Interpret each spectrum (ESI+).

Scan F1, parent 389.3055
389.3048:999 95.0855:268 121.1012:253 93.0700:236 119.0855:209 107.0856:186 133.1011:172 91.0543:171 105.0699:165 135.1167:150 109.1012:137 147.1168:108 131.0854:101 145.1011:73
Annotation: Composition C25H41O3+; not identified further. Confidence 1.00. Eluted at 3582 s.
Peak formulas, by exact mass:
  389.3048 precursor
  147.1168 C11H15+
  145.1011 C11H13+
  135.1167 C10H15+
  133.1011 C10H13+
  131.0854 C10H11+
  121.1012 C9H13+
  119.0855 C9H11+
  109.1012 C8H13+
  107.0856 C8H11+
  105.0699 C8H9+
  95.0855 C7H11+
  93.0700 C7H9+
  91.0543 C7H7+

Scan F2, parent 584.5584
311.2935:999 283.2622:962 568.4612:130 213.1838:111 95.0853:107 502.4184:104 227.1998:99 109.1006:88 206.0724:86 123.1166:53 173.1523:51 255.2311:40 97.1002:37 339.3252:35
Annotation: Ion C36H74NO4+, likely [M+NH4]+ of C36H70O4; structure open. Confidence 0.93. Eluted at 3998 s.
Peak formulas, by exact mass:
  311.2935 C20H39O2+
  283.2622 C18H35O2+
  255.2311 C16H31O2+
  227.1998 C14H27O2+
  213.1838 C13H25O2+
  173.1523 C10H21O2+
  123.1166 C9H15+
  109.1006 C8H13+
  95.0853 C7H11+

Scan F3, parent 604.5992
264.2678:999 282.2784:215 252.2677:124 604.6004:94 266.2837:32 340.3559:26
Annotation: Composition C40H78NO2+; not identified further. Likely class: Sphingolipids. Confidence 1.00. Eluted at 3670 s.
Peak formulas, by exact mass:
  604.6004 precursor
  282.2784 C18H36NO+
  264.2678 C18H34N+
  252.2677 C17H34N+

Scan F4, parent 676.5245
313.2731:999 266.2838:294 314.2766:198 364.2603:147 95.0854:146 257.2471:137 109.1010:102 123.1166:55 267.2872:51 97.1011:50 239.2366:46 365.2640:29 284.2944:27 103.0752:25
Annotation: Ion C37H75NO7P+, likely [M+H]+ of C37H74NO7P; structure open. Likely class: Glycerophospholipids. Confidence 0.95. Eluted at 3411 s.
Peak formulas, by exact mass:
  364.2603 C18H39NO4P+
  313.2731 C19H37O3+
  266.2838 C18H36N+
  257.2471 C16H33O2+
  239.2366 C16H31O+
  123.1166 C9H15+
  109.1010 C8H13+
  97.1011 C7H13+
  95.0854 C7H11+

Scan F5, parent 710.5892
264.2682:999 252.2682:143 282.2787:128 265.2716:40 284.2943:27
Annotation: Composition C42H80NO7+; not identified further. Likely class: Sphingolipids. Confidence 1.00. Eluted at 3328 s.
Peak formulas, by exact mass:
  282.2787 C18H36NO+
  264.2682 C18H34N+
  252.2682 C17H34N+

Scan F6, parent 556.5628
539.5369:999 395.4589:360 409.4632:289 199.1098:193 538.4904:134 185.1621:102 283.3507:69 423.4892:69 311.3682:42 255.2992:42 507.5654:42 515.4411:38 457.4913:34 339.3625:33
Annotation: Composition C35H74NO3+; not identified further. Confidence 0.91. Eluted at 3898 s.
Peak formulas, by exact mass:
  539.5369 C35H71O3+ loss of NH3
  395.4589 C28H59+

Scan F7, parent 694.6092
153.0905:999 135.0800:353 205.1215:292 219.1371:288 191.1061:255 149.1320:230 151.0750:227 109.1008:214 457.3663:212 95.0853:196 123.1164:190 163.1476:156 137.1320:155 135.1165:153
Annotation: Ion C46H80NO3+, likely [M+NH4]+ of C46H76O3; structure open. Likely class: Prenol lipids. Confidence 0.93. Eluted at 4216 s.
Peak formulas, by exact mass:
  457.3663 C30H49O3+
  219.1371 C14H19O2+
  205.1215 C13H17O2+
  191.1061 C12H15O2+
  163.1476 C12H19+
  153.0905 C9H13O2+
  151.0750 C9H11O2+
  149.1320 C11H17+
  137.1320 C10H17+
  135.1165 C10H15+
  135.0800 C9H11O+
  123.1164 C9H15+
  109.1008 C8H13+
  95.0853 C7H11+
Structure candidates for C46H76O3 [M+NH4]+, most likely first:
  11% CCCCCCCCCCCCCCCCCC(=O)Oc1cc2c(c(C)c1C)OC(C)(CCC=C(C)CCC=C(C)CCC=C(C)C)CC2 (in silico)
  89% none of these

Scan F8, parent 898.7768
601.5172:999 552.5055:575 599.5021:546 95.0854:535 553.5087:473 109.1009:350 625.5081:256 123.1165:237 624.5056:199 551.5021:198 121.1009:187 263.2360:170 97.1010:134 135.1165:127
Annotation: Composition C57H104NO6+; not identified further. Likely class: Glycerolipids. Confidence 1.00. Eluted at 4213 s.
Peak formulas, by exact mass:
  625.5081 C40H67NO4+•
  601.5172 C39H69O4+
  599.5021 C39H67O4+
  551.5021 C35H67O4+
  263.2360 C18H31O+
  135.1165 C10H15+
  123.1165 C9H15+
  121.1009 C9H13+
  109.1009 C8H13+
  97.1010 C7H13+
  95.0854 C7H11+

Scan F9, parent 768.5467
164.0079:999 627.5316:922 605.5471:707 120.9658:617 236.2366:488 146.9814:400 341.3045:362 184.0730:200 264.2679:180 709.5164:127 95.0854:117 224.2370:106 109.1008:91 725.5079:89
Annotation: Composition C41H80NNaO8P+; not identified further. Likely class: Glycerophospholipids. Confidence 0.97. Eluted at 3556 s.
Peak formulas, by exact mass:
  725.5079 C39H75NaO8P+ loss of C2H5N
  709.5164 C41H74O7P+ loss of H6NNaO
  627.5316 C39H72NaO4+
  341.3045 C21H41O3+
  264.2679 C18H34N+
  236.2366 C16H30N+
  224.2370 C15H30N+
  164.0079 C2H8NNaO4P+
  146.9814 C2H5NaO4P+
  109.1008 C8H13+
  95.0854 C7H11+

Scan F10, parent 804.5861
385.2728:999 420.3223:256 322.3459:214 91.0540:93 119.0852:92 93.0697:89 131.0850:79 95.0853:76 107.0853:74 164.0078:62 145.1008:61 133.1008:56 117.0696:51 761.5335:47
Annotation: Level 3: C47H82NO7P | [M+H]+ | PE O-42:7 or isomer. (ether phosphatidylethanolamine). Eluted at 3590 s.
Peak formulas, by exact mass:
  420.3223 C22H47NO4P+
  385.2728 C25H37O3+
  322.3459 C22H44N+
  145.1008 C11H13+
  133.1008 C10H13+
  131.0850 C10H11+
  119.0852 C9H11+
  117.0696 C9H9+
  107.0853 C8H11+
  95.0853 C7H11+
  93.0697 C7H9+
  91.0540 C7H7+

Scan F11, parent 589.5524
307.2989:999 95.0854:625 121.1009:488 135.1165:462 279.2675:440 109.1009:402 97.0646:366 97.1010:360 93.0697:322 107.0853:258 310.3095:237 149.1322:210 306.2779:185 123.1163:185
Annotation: Composition C39H73O3+; not identified further. Confidence 0.99. Eluted at 3596 s.
Peak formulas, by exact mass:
  307.2989 C21H39O+
  279.2675 C19H35O+
  149.1322 C11H17+
  135.1165 C10H15+
  123.1163 C9H15+
  121.1009 C9H13+
  109.1009 C8H13+
  107.0853 C8H11+
  97.1010 C7H13+
  97.0646 C6H9O+
  95.0854 C7H11+
  93.0697 C7H9+

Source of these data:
Organism or sample type: Mus musculus
MS platform: LTQ Orbitrap Velos
Time: 2 days
Material: brain cortex
Strain: C57BL/6J
Method: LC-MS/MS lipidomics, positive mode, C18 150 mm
Treatment: West Nile virus E218A mutant
Extract: MPLEx chloroform/methanol, lipid phase
Project: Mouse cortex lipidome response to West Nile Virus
Keywords: omics, lipidomics, WNV
Accession: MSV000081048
